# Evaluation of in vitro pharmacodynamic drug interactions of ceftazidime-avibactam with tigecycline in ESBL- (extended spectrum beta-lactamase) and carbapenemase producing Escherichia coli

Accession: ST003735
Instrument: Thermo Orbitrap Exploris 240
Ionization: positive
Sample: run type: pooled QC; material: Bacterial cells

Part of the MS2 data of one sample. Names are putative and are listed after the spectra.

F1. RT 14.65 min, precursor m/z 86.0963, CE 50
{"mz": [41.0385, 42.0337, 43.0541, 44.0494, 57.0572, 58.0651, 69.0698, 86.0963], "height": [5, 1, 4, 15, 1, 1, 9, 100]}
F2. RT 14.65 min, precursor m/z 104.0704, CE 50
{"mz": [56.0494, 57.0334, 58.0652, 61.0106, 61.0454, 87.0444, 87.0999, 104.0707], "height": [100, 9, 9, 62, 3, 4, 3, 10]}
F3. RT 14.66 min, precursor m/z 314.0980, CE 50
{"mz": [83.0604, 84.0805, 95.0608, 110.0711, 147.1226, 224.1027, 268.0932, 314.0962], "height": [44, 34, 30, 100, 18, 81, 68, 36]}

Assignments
F1 (86.0963): Ion formula C5H12N+; adduct and structure open. May be an in-source fragment. Estimated probability 1.00.
Fragment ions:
86.0963 = C5H12N+ (precursor)
69.0698 = C5H9+
58.0651 = C3H8N+
44.0494 = C2H6N+
43.0541 = C3H7+
41.0385 = C3H5+
F2 (104.0704): Ion formula C4H10NO2+; adduct and structure open. May be an in-source fragment. Estimated probability 1.00.
Fragment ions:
104.0707 = C4H10NO2+ (precursor)
87.0444 = C4H7O2+
58.0652 = C3H8N+
57.0334 = C3H5O+
56.0494 = C3H6N+
F3 (314.0980): C12H16N3O7+; most likely C12H15N3O7 as [M+H]+. No structure assigned. Estimated probability 0.78.
Fragment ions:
314.0962 = C12H16N3O7+ (precursor)
268.0932 = C11H14N3O5+
224.1027 = C10H14N3O3+
110.0711 = C5H8N3+
95.0608 = C5H7N2+
84.0805 = C5H10N+
83.0604 = C4H7N2+
